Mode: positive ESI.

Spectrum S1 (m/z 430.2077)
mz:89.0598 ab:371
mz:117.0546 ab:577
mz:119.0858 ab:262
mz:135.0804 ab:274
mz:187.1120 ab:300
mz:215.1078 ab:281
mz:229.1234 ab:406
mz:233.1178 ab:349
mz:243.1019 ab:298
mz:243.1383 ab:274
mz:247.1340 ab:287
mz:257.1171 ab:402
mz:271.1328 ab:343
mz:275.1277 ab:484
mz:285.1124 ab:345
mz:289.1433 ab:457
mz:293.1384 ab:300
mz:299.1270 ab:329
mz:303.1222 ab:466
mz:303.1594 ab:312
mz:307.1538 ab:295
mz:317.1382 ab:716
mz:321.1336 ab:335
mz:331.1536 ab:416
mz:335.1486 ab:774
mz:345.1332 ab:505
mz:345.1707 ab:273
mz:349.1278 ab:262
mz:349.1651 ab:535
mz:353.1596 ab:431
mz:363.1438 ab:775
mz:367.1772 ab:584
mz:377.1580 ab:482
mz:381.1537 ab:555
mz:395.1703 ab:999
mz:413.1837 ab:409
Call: Likely formula C20H28O9 ([M+NH4]+, ion C20H32NO9+). (p = 0.95). RT 6.6 min.
Fragment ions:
89.0598: C4H9O2+
117.0546: C5H9O3+
119.0858: C9H11+
135.0804: C9H11O+
187.1120: C13H15O+
215.1078: C14H15O2+
229.1234: C15H17O2+
233.1178: C14H17O3+
247.1340: C15H19O3+
271.1328: C17H19O3+
285.1124: C17H17O4+
289.1433: C17H21O4+
293.1384: C16H21O5+
303.1222: C17H19O5+
303.1594: C18H23O4+
307.1538: C17H23O5+
317.1382: C18H21O5+
321.1336: C17H21O6+
331.1536: C19H23O5+
335.1486: C18H23O6+
345.1332: C19H21O6+
349.1278: C18H21O7+
349.1651: C19H25O6+
353.1596: C18H25O7+
363.1438: C19H23O7+
395.1703: C20H27O8+

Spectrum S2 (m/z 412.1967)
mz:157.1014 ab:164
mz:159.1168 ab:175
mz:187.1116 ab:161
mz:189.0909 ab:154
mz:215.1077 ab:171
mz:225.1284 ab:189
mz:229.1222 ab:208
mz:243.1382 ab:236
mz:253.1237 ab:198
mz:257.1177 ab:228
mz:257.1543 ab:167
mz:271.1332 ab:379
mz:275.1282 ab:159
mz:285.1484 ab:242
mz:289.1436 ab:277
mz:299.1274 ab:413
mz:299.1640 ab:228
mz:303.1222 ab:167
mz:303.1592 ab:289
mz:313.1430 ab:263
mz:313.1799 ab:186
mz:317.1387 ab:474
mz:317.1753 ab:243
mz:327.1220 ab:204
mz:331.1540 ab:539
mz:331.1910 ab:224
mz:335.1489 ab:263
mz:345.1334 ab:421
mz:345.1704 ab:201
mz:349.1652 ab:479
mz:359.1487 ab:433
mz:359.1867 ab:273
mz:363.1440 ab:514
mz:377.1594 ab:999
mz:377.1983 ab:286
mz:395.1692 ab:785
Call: Likely formula C20H26O8 ([M+NH4]+, ion C20H30NO8+). (p = 0.97). RT 6.5 min.
Fragment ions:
157.1014: C12H13+
159.1168: C12H15+
187.1116: C13H15O+
189.0909: C12H13O2+
215.1077: C14H15O2+
225.1284: C16H17O+
229.1222: C15H17O2+
243.1382: C16H19O2+
257.1543: C17H21O2+
271.1332: C17H19O3+
275.1282: C16H19O4+
285.1484: C18H21O3+
289.1436: C17H21O4+
299.1274: C18H19O4+
299.1640: C19H23O3+
303.1222: C17H19O5+
303.1592: C18H23O4+
313.1430: C19H21O4+
317.1387: C18H21O5+
317.1753: C19H25O4+
331.1540: C19H23O5+
335.1489: C18H23O6+
345.1334: C19H21O6+
349.1652: C19H25O6+
359.1487: C20H23O6+
363.1440: C19H23O7+
377.1594: C20H25O7+

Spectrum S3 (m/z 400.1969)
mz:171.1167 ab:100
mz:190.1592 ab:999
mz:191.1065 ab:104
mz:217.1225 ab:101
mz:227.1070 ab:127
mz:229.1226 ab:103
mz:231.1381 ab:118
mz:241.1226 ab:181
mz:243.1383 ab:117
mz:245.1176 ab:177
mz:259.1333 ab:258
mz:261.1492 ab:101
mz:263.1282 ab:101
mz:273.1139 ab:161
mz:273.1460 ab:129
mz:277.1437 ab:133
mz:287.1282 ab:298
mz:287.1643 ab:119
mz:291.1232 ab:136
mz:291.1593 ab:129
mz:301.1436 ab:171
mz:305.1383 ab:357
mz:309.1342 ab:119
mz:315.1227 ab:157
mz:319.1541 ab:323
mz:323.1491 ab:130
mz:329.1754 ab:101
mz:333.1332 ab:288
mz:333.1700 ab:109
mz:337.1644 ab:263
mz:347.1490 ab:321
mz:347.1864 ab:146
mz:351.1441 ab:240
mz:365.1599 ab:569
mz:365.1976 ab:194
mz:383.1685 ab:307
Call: Ion formula C19H30NO8+; adduct and structure open. (p = 1.00). RT 6.3 min.
Fragment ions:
171.1167: C13H15+
190.1592: C13H20N+
191.1065: C12H15O2+
217.1225: C14H17O2+
231.1381: C15H19O2+
241.1226: C16H17O2+
243.1383: C16H19O2+
259.1333: C16H19O3+
261.1492: C16H21O3+
263.1282: C15H19O4+
277.1437: C16H21O4+
287.1282: C17H19O4+
287.1643: C18H23O3+
291.1232: C16H19O5+
291.1593: C17H23O4+
301.1436: C18H21O4+
305.1383: C17H21O5+
309.1342: C16H21O6+
315.1227: C18H19O5+
319.1541: C18H23O5+
323.1491: C17H23O6+
333.1332: C18H21O6+
337.1644: C18H25O6+
347.1490: C19H23O6+
351.1441: C18H23O7+
365.1599: C19H25O7+

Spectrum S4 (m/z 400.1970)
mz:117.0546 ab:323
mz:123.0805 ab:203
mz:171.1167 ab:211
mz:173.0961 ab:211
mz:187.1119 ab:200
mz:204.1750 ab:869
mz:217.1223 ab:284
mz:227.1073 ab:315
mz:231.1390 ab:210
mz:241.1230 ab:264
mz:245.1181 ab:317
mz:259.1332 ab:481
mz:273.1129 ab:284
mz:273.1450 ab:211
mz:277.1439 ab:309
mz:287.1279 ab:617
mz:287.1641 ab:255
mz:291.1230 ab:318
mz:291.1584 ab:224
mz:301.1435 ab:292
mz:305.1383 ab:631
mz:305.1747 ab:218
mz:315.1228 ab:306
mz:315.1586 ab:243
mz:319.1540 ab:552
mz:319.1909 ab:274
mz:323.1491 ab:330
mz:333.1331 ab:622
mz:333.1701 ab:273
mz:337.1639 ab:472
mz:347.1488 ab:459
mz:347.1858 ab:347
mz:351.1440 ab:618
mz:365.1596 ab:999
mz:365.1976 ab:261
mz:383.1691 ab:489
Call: Ion formula C19H30NO8+; adduct and structure open. (p = 1.00). RT 6.6 min.
Fragment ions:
117.0546: C5H9O3+
123.0805: C8H11O+
171.1167: C13H15+
173.0961: C12H13O+
187.1119: C13H15O+
204.1750: C14H22N+
217.1223: C14H17O2+
231.1390: C15H19O2+
241.1230: C16H17O2+
259.1332: C16H19O3+
273.1129: C16H17O4+
277.1439: C16H21O4+
287.1279: C17H19O4+
287.1641: C18H23O3+
291.1230: C16H19O5+
301.1435: C18H21O4+
305.1383: C17H21O5+
305.1747: C18H25O4+
315.1228: C18H19O5+
319.1540: C18H23O5+
323.1491: C17H23O6+
333.1331: C18H21O6+
347.1488: C19H23O6+
351.1440: C18H23O7+
365.1596: C19H25O7+

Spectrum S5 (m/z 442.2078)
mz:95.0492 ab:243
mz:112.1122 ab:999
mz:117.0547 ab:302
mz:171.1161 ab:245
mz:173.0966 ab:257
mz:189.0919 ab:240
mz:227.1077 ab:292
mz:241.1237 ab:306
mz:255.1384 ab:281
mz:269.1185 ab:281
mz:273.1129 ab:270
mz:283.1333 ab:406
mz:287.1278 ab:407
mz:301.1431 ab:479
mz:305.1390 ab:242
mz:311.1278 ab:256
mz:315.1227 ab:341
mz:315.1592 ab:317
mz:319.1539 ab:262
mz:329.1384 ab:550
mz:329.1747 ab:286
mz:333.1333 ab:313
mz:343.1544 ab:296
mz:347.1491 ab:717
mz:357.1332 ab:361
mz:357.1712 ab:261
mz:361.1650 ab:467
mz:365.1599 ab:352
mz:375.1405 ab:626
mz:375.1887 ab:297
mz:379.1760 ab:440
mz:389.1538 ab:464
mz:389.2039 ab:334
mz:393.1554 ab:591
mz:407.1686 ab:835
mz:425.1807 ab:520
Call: Ion formula C21H32NO9+; adduct and structure open. (p = 1.00). RT 6.6 min.
Fragment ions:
95.0492: C6H7O+
117.0547: C5H9O3+
171.1161: C13H15+
173.0966: C12H13O+
189.0919: C12H13O2+
227.1077: C15H15O2+
283.1333: C18H19O3+
301.1431: C18H21O4+
305.1390: C17H21O5+
311.1278: C19H19O4+
315.1227: C18H19O5+
315.1592: C19H23O4+
319.1539: C18H23O5+
329.1384: C19H21O5+
329.1747: C20H25O4+
333.1333: C18H21O6+
343.1544: C20H23O5+
347.1491: C19H23O6+
357.1332: C20H21O6+
361.1650: C20H25O6+
365.1599: C19H25O7+
375.1887: C17H29NO8+•
379.1760: C20H27O7+
389.2039: C18H31NO8+•
393.1554: C20H25O8+
425.1807: C21H29O9+

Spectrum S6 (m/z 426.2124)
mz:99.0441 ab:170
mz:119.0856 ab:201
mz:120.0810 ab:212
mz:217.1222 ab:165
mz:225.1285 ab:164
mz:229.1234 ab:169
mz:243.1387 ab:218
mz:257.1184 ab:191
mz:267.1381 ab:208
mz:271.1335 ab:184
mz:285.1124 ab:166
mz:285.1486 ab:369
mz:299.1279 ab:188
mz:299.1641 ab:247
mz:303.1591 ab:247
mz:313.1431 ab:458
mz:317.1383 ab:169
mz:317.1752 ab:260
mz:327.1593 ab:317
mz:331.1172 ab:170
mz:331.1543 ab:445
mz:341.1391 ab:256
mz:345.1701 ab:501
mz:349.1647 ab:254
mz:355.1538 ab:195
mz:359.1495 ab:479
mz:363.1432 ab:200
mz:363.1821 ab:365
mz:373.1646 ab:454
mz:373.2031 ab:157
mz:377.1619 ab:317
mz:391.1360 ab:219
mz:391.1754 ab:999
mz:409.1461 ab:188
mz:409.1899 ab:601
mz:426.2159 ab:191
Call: Ion formula C21H32NO8+; adduct and structure open. (p = 1.00). RT 6.4 min.
Fragment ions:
99.0441: C5H7O2+
119.0856: C9H11+
217.1222: C14H17O2+
225.1285: C16H17O+
229.1234: C15H17O2+
243.1387: C16H19O2+
267.1381: C18H19O2+
285.1486: C18H21O3+
299.1279: C18H19O4+
299.1641: C19H23O3+
303.1591: C18H23O4+
313.1431: C19H21O4+
317.1383: C18H21O5+
317.1752: C19H25O4+
327.1593: C20H23O4+
331.1172: C18H19O6+
331.1543: C19H23O5+
341.1391: C20H21O5+
345.1701: C20H25O5+
349.1647: C19H25O6+
355.1538: C21H23O5+
359.1495: C20H23O6+
373.1646: C21H25O6+
391.1754: C21H27O7+
426.2159: C21H32NO8+ precursor

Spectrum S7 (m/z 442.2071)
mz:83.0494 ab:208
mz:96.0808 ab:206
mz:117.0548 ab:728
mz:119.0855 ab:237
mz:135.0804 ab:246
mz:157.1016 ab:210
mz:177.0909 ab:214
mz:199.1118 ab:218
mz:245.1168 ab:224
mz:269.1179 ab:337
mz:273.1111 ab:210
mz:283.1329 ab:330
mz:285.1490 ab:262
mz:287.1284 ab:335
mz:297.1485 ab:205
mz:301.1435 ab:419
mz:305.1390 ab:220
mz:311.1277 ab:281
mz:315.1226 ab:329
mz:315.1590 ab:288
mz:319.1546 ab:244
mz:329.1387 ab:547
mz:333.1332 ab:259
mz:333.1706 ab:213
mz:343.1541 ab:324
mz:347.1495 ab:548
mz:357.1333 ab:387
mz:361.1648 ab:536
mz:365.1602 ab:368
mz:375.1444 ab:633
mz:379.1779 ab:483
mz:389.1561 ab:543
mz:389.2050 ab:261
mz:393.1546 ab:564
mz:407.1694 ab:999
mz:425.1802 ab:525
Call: Ion formula C21H32NO9+; adduct and structure open. (p = 1.00). RT 6.4 min.
Fragment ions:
83.0494: C5H7O+
117.0548: C5H9O3+
119.0855: C9H11+
135.0804: C9H11O+
157.1016: C12H13+
177.0909: C11H13O2+
199.1118: C14H15O+
245.1168: C15H17O3+
283.1329: C18H19O3+
285.1490: C18H21O3+
297.1485: C19H21O3+
301.1435: C18H21O4+
305.1390: C17H21O5+
311.1277: C19H19O4+
315.1226: C18H19O5+
315.1590: C19H23O4+
319.1546: C18H23O5+
329.1387: C19H21O5+
333.1332: C18H21O6+
333.1706: C19H25O5+
343.1541: C20H23O5+
347.1495: C19H23O6+
357.1333: C20H21O6+
361.1648: C20H25O6+
365.1602: C19H25O7+
375.1444: C20H23O7+
389.2050: C18H31NO8+•
393.1546: C20H25O8+
407.1694: C21H27O8+
425.1802: C21H29O9+

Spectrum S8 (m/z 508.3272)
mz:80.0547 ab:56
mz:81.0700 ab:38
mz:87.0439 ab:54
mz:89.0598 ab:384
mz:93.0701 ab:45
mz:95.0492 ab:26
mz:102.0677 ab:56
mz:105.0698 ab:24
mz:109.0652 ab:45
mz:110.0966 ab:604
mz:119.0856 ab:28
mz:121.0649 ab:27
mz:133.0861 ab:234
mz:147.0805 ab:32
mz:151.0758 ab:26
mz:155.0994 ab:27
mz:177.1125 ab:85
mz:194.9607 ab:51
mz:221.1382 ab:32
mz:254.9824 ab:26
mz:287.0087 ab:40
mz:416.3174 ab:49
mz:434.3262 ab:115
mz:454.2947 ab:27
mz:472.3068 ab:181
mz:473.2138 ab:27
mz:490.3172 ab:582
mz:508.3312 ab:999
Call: Not annotated. RT 6.3 min.

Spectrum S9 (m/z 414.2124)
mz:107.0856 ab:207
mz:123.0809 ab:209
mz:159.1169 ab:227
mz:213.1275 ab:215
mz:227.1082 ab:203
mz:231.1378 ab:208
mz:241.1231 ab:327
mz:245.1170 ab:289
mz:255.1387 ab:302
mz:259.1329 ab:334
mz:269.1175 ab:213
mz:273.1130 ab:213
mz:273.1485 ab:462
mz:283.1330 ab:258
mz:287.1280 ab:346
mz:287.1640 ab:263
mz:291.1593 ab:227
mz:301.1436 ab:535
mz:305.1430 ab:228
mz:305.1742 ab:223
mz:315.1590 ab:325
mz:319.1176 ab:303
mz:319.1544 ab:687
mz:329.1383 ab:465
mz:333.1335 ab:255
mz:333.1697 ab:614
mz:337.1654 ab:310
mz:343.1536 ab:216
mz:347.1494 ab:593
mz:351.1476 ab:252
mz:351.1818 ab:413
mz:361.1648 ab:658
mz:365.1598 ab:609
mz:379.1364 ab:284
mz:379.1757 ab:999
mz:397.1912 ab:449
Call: Likely formula C20H28O8 ([M+NH4]+, ion C20H32NO8+). (p = 0.97). RT 6.6 min.
Fragment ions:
107.0856: C8H11+
123.0809: C8H11O+
159.1169: C12H15+
213.1275: C15H17O+
231.1378: C15H19O2+
255.1387: C17H19O2+
269.1175: C17H17O3+
273.1485: C17H21O3+
283.1330: C18H19O3+
287.1280: C17H19O4+
287.1640: C18H23O3+
291.1593: C17H23O4+
301.1436: C18H21O4+
305.1742: C18H25O4+
315.1590: C19H23O4+
319.1176: C17H19O6+
319.1544: C18H23O5+
329.1383: C19H21O5+
333.1335: C18H21O6+
333.1697: C19H25O5+
337.1654: C18H25O6+
343.1536: C20H23O5+
347.1494: C19H23O6+
361.1648: C20H25O6+
365.1598: C19H25O7+
379.1757: C20H27O7+

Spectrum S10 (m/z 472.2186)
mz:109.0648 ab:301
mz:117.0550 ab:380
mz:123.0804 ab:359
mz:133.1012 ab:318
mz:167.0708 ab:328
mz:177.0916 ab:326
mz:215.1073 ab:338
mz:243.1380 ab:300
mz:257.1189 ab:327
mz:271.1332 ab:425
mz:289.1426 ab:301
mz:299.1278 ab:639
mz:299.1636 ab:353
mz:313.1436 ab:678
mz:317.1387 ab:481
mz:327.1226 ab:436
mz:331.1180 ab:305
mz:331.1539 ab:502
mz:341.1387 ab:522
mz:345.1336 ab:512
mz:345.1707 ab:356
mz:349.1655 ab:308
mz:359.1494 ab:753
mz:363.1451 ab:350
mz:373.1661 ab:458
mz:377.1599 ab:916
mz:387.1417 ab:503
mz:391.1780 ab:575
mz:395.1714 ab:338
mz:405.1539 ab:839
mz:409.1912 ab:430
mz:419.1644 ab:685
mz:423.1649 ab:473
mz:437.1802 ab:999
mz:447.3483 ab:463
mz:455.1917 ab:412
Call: Likely formula C22H30O10 ([M+NH4]+, ion C22H34NO10+). (p = 0.95). RT 6.4 min.
Fragment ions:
109.0648: C7H9O+
117.0550: C5H9O3+
123.0804: C8H11O+
133.1012: C10H13+
167.0708: C9H11O3+
177.0916: C11H13O2+
215.1073: C14H15O2+
243.1380: C16H19O2+
299.1636: C19H23O3+
313.1436: C19H21O4+
327.1226: C19H19O5+
331.1539: C19H23O5+
341.1387: C20H21O5+
345.1336: C19H21O6+
345.1707: C20H25O5+
349.1655: C19H25O6+
359.1494: C20H23O6+
363.1451: C19H23O7+
373.1661: C21H25O6+
377.1599: C20H25O7+
395.1714: C20H27O8+
405.1539: C21H25O8+
423.1649: C21H27O9+
437.1802: C22H29O9+
455.1917: C22H31O10+

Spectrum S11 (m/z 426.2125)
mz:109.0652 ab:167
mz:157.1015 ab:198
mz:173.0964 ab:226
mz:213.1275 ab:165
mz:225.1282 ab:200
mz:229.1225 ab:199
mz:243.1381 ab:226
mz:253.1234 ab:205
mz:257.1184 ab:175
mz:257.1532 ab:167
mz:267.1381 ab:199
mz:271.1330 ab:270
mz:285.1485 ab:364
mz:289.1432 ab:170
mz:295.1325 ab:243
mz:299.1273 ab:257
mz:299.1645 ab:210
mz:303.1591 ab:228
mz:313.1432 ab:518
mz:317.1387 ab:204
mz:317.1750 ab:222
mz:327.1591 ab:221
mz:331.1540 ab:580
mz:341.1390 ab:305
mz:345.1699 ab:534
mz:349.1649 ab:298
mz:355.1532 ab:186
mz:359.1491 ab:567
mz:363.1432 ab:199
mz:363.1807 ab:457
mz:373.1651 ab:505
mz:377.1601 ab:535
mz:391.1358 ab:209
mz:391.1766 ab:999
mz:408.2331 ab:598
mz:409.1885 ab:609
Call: Likely formula C21H28O8 ([M+NH4]+, ion C21H32NO8+). (p = 0.98). RT 6.7 min.
Fragment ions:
109.0652: C7H9O+
157.1015: C12H13+
173.0964: C12H13O+
213.1275: C15H17O+
225.1282: C16H17O+
229.1225: C15H17O2+
243.1381: C16H19O2+
257.1532: C17H21O2+
267.1381: C18H19O2+
285.1485: C18H21O3+
289.1432: C17H21O4+
295.1325: C19H19O3+
299.1273: C18H19O4+
299.1645: C19H23O3+
303.1591: C18H23O4+
313.1432: C19H21O4+
317.1387: C18H21O5+
317.1750: C19H25O4+
327.1591: C20H23O4+
331.1540: C19H23O5+
341.1390: C20H21O5+
345.1699: C20H25O5+
349.1649: C19H25O6+
359.1491: C20H23O6+
363.1807: C20H27O6+
373.1651: C21H25O6+
377.1601: C20H25O7+
391.1766: C21H27O7+

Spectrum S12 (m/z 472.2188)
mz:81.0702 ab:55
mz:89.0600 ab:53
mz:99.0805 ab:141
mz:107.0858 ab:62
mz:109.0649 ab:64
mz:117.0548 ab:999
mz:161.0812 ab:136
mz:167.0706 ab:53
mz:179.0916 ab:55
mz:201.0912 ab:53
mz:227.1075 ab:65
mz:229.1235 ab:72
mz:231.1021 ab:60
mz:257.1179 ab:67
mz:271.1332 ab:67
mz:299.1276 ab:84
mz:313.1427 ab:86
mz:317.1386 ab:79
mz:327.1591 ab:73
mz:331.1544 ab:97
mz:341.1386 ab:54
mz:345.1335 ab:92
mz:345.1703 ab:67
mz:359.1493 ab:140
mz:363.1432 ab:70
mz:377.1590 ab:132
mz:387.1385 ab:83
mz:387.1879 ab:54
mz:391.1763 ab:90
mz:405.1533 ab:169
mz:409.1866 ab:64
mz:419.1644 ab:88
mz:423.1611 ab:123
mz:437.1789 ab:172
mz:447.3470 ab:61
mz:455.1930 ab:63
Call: Likely formula C22H30O10 ([M+NH4]+, ion C22H34NO10+). (p = 0.94). RT 6.6 min.
Fragment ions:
81.0702: C6H9+
89.0600: C4H9O2+
99.0805: C6H11O+
107.0858: C8H11+
109.0649: C7H9O+
117.0548: C5H9O3+
161.0812: C7H13O4+
167.0706: C9H11O3+
179.0916: C7H15O5+
201.0912: C13H13O2+
227.1075: C15H15O2+
229.1235: C15H17O2+
231.1021: C14H15O3+
257.1179: C16H17O3+
327.1591: C20H23O4+
331.1544: C19H23O5+
341.1386: C20H21O5+
345.1335: C19H21O6+
345.1703: C20H25O5+
359.1493: C20H23O6+
363.1432: C19H23O7+
377.1590: C20H25O7+
391.1763: C21H27O7+
409.1866: C21H29O8+
455.1930: C22H31O10+

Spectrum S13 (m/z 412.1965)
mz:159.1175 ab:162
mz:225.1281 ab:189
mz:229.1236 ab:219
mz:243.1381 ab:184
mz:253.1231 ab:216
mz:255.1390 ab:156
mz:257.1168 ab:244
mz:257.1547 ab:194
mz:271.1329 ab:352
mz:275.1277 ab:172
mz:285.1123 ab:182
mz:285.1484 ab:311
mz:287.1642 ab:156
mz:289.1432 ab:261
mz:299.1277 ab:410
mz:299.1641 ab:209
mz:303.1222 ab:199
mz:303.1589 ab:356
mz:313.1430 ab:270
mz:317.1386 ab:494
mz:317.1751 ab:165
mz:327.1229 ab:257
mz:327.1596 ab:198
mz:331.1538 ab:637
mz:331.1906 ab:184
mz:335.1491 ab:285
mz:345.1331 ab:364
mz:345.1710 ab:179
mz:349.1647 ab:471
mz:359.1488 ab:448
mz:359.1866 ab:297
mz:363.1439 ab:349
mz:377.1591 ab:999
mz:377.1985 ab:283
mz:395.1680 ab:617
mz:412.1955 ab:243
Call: Likely formula C20H26O8 ([M+NH4]+, ion C20H30NO8+). (p = 0.96). RT 6.4 min.
Fragment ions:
159.1175: C12H15+
225.1281: C16H17O+
229.1236: C15H17O2+
243.1381: C16H19O2+
253.1231: C17H17O2+
255.1390: C17H19O2+
257.1547: C17H21O2+
271.1329: C17H19O3+
275.1277: C16H19O4+
285.1123: C17H17O4+
285.1484: C18H21O3+
287.1642: C18H23O3+
289.1432: C17H21O4+
299.1277: C18H19O4+
299.1641: C19H23O3+
303.1222: C17H19O5+
303.1589: C18H23O4+
313.1430: C19H21O4+
317.1386: C18H21O5+
317.1751: C19H25O4+
327.1229: C19H19O5+
331.1538: C19H23O5+
335.1491: C18H23O6+
345.1331: C19H21O6+
349.1647: C19H25O6+
359.1488: C20H23O6+
363.1439: C19H23O7+
377.1591: C20H25O7+
412.1955: C20H30NO8+ precursor

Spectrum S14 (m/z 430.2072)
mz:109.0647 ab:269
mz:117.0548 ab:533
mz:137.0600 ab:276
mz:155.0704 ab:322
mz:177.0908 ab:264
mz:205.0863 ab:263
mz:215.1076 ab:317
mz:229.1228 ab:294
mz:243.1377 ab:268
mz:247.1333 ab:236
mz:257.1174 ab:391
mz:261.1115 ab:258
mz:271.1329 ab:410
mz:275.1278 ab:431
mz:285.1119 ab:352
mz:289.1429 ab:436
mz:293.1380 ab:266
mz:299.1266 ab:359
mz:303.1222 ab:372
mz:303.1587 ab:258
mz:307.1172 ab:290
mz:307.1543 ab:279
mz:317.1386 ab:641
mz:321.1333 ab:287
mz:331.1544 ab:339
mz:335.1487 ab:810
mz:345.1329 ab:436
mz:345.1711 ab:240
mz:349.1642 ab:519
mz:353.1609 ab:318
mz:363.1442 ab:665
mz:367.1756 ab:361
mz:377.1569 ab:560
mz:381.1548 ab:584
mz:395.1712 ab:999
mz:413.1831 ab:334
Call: Ion formula C20H32NO9+; adduct and structure open. (p = 1.00). RT 6.4 min.
Fragment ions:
109.0647: C7H9O+
117.0548: C5H9O3+
137.0600: C8H9O2+
155.0704: C8H11O3+
177.0908: C11H13O2+
205.0863: C12H13O3+
215.1076: C14H15O2+
229.1228: C15H17O2+
247.1333: C15H19O3+
271.1329: C17H19O3+
285.1119: C17H17O4+
289.1429: C17H21O4+
293.1380: C16H21O5+
303.1222: C17H19O5+
303.1587: C18H23O4+
307.1543: C17H23O5+
317.1386: C18H21O5+
321.1333: C17H21O6+
331.1544: C19H23O5+
335.1487: C18H23O6+
345.1329: C19H21O6+
349.1642: C19H25O6+
353.1609: C18H25O7+
363.1442: C19H23O7+
367.1756: C19H27O7+
381.1548: C19H25O8+
395.1712: C20H27O8+

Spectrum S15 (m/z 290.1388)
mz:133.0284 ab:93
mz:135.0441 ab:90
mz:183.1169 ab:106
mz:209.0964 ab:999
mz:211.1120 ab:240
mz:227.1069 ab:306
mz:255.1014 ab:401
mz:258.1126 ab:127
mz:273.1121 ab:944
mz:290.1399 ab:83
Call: Likely formula C16H16O4 ([M+NH4]+, ion C16H20NO4+). (p = 0.89). RT 6.3 min.
Fragment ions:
133.0284: C8H5O2+
135.0441: C8H7O2+
183.1169: C14H15+
209.0964: C15H13O+
211.1120: C15H15O+
227.1069: C15H15O2+
255.1014: C16H15O3+
258.1126: C15H16NO3+
273.1121: C16H17O4+
290.1399: C16H20NO4+ precursor

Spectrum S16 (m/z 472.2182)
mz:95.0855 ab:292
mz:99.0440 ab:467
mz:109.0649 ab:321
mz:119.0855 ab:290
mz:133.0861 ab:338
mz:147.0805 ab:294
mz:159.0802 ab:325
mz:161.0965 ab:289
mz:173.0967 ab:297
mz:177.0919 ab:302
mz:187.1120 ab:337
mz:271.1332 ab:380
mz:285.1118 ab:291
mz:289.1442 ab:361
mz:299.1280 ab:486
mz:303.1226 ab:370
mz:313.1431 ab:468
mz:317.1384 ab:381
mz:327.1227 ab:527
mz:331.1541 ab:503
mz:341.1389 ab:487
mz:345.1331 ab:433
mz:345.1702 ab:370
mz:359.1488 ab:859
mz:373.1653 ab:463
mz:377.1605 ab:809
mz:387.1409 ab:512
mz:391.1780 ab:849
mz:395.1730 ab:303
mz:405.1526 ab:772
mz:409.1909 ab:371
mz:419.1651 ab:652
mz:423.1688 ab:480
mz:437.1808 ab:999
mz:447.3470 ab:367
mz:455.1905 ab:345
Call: Likely formula C22H30O10 ([M+NH4]+, ion C22H34NO10+). (p = 0.95). RT 6.3 min.
Fragment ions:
95.0855: C7H11+
99.0440: C5H7O2+
109.0649: C7H9O+
119.0855: C9H11+
133.0861: C6H13O3+
147.0805: C10H11O+
159.0802: C11H11O+
161.0965: C11H13O+
173.0967: C12H13O+
177.0919: C11H13O2+
187.1120: C13H15O+
289.1442: C17H21O4+
313.1431: C19H21O4+
327.1227: C19H19O5+
331.1541: C19H23O5+
341.1389: C20H21O5+
345.1331: C19H21O6+
345.1702: C20H25O5+
359.1488: C20H23O6+
373.1653: C21H25O6+
377.1605: C20H25O7+
437.1808: C22H29O9+
455.1905: C22H31O10+

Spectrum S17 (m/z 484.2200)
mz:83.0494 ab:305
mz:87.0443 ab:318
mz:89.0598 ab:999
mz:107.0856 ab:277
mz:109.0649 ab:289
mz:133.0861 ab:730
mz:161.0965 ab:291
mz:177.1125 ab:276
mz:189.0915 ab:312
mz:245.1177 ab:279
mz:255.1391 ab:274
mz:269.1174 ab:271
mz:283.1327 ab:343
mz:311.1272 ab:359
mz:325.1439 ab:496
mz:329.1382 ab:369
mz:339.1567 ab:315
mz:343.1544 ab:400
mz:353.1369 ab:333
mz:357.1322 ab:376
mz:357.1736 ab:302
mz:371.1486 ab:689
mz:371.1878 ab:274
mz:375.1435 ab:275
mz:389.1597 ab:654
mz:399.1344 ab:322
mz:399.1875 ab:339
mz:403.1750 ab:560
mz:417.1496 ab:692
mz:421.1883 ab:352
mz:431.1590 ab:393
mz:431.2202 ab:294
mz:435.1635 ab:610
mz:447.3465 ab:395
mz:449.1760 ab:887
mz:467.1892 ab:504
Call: Likely formula C23H30O10 ([M+NH4]+, ion C23H34NO10+). (p = 0.96). RT 6.6 min.
Fragment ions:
83.0494: C5H7O+
87.0443: C4H7O2+
89.0598: C4H9O2+
107.0856: C8H11+
109.0649: C7H9O+
133.0861: C6H13O3+
161.0965: C11H13O+
177.1125: C8H17O4+
189.0915: C12H13O2+
245.1177: C15H17O3+
255.1391: C17H19O2+
325.1439: C20H21O4+
343.1544: C20H23O5+
371.1486: C21H23O6+
375.1435: C20H23O7+
389.1597: C21H25O7+
403.1750: C22H27O7+

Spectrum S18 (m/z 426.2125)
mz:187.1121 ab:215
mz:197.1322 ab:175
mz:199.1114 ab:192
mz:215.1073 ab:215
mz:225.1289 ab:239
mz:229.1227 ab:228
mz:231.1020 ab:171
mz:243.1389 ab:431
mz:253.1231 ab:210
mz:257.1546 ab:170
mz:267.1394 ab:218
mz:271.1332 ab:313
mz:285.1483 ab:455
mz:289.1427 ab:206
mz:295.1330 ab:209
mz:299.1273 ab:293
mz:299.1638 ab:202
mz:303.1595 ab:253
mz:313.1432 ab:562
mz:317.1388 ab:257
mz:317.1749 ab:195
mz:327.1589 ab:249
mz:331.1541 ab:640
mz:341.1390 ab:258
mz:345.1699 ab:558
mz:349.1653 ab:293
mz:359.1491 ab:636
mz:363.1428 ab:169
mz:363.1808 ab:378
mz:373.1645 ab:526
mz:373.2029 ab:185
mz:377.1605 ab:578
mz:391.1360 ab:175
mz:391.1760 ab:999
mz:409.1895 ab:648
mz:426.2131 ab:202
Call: Likely formula C21H28O8 ([M+NH4]+, ion C21H32NO8+). (p = 0.95). RT 6.8 min.
Fragment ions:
187.1121: C13H15O+
197.1322: C15H17+
199.1114: C14H15O+
215.1073: C14H15O2+
229.1227: C15H17O2+
231.1020: C14H15O3+
243.1389: C16H19O2+
257.1546: C17H21O2+
285.1483: C18H21O3+
295.1330: C19H19O3+
299.1273: C18H19O4+
299.1638: C19H23O3+
303.1595: C18H23O4+
313.1432: C19H21O4+
317.1388: C18H21O5+
317.1749: C19H25O4+
327.1589: C20H23O4+
331.1541: C19H23O5+
341.1390: C20H21O5+
345.1699: C20H25O5+
349.1653: C19H25O6+
359.1491: C20H23O6+
363.1808: C20H27O6+
373.1645: C21H25O6+
377.1605: C20H25O7+
391.1760: C21H27O7+
426.2131: C21H32NO8+ precursor

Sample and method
Source given for the study: environmental samples
Acquired on: Q Exactive
Preparation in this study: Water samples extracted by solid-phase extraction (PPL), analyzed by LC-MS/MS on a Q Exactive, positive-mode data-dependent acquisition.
Extract: solid-phase extraction (PPL)
Setting: coral reef, Moorea
Material: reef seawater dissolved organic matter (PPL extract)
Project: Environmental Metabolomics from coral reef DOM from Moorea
